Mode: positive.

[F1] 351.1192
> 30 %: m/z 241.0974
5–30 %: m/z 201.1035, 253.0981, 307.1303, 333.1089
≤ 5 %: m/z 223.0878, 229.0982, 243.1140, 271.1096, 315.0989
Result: Likely formula C16H18N2O7 ([M+H]+, ion C16H19N2O7+). Estimated probability 0.93. RT = 339 s.
Annotated peaks: 201.1035 C12H13N2O+; 223.0878 C14H11N2O+; 229.0982 C13H13N2O2+; 241.0974 C14H13N2O2+; 243.1140 C14H15N2O2+; 253.0981 C15H13N2O2+ loss of CH6O5; 315.0989 C16H15N2O5+ loss of 2 H2O; 333.1089 C16H17N2O6+ loss of H2O

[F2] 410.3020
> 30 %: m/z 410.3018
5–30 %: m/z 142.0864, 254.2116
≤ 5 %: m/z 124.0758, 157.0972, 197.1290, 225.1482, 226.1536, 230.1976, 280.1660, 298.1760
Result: Likely formula C22H39N3O4 ([M+H]+, ion C22H40N3O4+). Estimated probability 0.95. RT = 441 s.
Annotated peaks: 124.0758 C7H10NO+; 142.0864 C7H12NO2+; 157.0972 C7H13N2O2+; 197.1290 C10H17N2O2+; 225.1482 C13H21O3+; 254.2116 C15H28NO2+; 280.1660 C14H22N3O3+; 298.1760 C14H24N3O4+; 410.3018 precursor

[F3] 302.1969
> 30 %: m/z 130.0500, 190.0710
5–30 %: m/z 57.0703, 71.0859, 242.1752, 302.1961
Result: Likely formula C15H27NO5 ([M+H]+, ion C15H28NO5+). Estimated probability 0.98. RT = 585 s.
Annotated peaks: 57.0703 C4H9+; 71.0859 C5H11+; 130.0500 C5H8NO3+; 190.0710 C7H12NO5+; 242.1752 C13H24NO3+ loss of C2H4O2; 302.1961 precursor

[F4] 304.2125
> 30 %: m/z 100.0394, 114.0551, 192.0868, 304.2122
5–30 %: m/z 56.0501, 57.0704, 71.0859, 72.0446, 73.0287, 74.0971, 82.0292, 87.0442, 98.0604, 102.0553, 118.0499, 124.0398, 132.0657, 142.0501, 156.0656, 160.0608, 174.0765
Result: Ion formula C15H30NO5+; adduct and structure open. Estimated probability 0.92. RT = 609 s.
Annotated peaks: 56.0501 C3H6N+; 57.0704 C4H9+; 71.0859 C5H11+; 72.0446 C3H6NO+; 73.0287 C3H5O2+; 74.0971 C4H12N+; 82.0292 C4H4NO+; 87.0442 C4H7O2+; 98.0604 C5H8NO+; 100.0394 C4H6NO2+; 102.0553 C4H8NO2+; 114.0551 C5H8NO2+; 118.0499 C4H8NO3+; 124.0398 C6H6NO2+; 132.0657 C5H10NO3+; 142.0501 C6H8NO3+; 156.0656 C7H10NO3+; 160.0608 C6H10NO4+; 174.0765 C7H12NO4+; 192.0868 C7H14NO5+; 304.2122 precursor

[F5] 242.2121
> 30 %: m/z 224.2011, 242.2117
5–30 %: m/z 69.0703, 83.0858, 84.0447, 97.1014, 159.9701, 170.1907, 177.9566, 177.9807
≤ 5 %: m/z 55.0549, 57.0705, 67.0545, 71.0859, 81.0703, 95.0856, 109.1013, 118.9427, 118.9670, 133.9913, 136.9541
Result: Ion formula C14H28NO2+; adduct and structure open. Estimated probability 0.97. RT = 632 s.
Annotated peaks: 55.0549 C4H7+; 57.0705 C4H9+; 67.0545 C5H7+; 69.0703 C5H9+; 71.0859 C5H11+; 81.0703 C6H9+; 83.0858 C6H11+; 84.0447 C4H6NO+; 95.0856 C7H11+; 97.1014 C7H13+; 109.1013 C8H13+; 170.1907 C11H24N+ loss of C3H4O2; 224.2011 C14H26NO+ loss of H2O; 242.2117 precursor

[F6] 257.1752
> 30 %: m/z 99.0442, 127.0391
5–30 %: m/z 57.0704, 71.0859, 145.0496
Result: Likely formula C14H24O4 ([M+H]+, ion C14H25O4+). Estimated probability 0.97. RT = 650 s.
Annotated peaks: 57.0704 C4H9+; 71.0859 C5H11+; 99.0442 C5H7O2+; 127.0391 C6H7O3+; 145.0496 C6H9O4+

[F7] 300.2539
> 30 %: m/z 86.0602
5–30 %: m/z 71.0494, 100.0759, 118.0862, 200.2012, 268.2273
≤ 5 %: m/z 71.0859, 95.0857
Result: Likely formula C17H33NO3 ([M+H]+, ion C17H34NO3+). Estimated probability 0.86. RT = 669 s.
Annotated peaks: 71.0494 C4H7O+; 71.0859 C5H11+; 86.0602 C4H8NO+; 95.0857 C7H11+; 100.0759 C5H10NO+; 118.0862 C5H12NO2+; 200.2012 C12H26NO+; 268.2273 C16H30NO2+ loss of CH4O

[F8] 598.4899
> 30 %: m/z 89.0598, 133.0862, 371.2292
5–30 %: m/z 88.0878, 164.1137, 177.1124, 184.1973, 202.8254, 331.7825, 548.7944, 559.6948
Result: Likely formula C31H64O9 ([M+NH4]+, ion C31H68NO9+). Estimated probability 0.91. RT = 697 s.
Ranked candidates for C31H64O9 [M+NH4]+: 0.26 CCCCCCCCCCCCCCCOCCOCCOCCOCCOCCOCCOCCOCCO; 0.05 CCCCCCCCCCCCCC(C)OCCOCCOCCOCCOCCOCCOCCOCCO (in silico); 0.04 CC(C)CCCC(C)CCCC(C)CCOCCOCCOCCOCCOCCOCCOCCOCCO; 0.65 something else
Annotated peaks: 371.2292 C16H35O9+

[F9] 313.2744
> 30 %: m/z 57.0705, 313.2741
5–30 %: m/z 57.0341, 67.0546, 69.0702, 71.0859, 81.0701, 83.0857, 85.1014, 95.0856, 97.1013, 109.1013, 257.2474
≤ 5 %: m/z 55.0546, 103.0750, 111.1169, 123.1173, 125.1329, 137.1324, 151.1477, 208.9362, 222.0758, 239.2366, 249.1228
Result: Ion formula C19H37O3+; adduct and structure open. Class: Glycerolipids. Estimated probability 1.00. RT = 708 s.
Annotated peaks: 55.0546 C4H7+; 57.0341 C3H5O+; 57.0705 C4H9+; 67.0546 C5H7+; 69.0702 C5H9+; 71.0859 C5H11+; 81.0701 C6H9+; 83.0857 C6H11+; 85.1014 C6H13+; 95.0856 C7H11+; 97.1013 C7H13+; 103.0750 C5H11O2+; 109.1013 C8H13+; 111.1169 C8H15+; 123.1173 C9H15+; 125.1329 C9H17+; 137.1324 C10H17+; 151.1477 C11H19+; 239.2366 C16H31O+ loss of C3H6O2; 257.2474 C16H33O2+ loss of C3H4O; 313.2741 precursor

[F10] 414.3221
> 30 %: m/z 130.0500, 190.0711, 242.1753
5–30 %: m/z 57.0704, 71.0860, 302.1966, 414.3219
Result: Likely formula C23H43NO5 ([M+H]+, ion C23H44NO5+). Estimated probability 0.96. RT = 725 s.
Annotated peaks: 57.0704 C4H9+; 71.0860 C5H11+; 130.0500 C5H8NO3+; 190.0711 C7H12NO5+; 242.1753 C13H24NO3+; 302.1966 C15H28NO5+; 414.3219 precursor

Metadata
Instrument: Q Exactive
Sample: method: reverse phase C18, positive mode, Q Exactive; extract: methanol-water 1:1; run type: medium control; setting: anaerobic; time: 120 h; medium: PBS 1x enriched with chemical compounds
Data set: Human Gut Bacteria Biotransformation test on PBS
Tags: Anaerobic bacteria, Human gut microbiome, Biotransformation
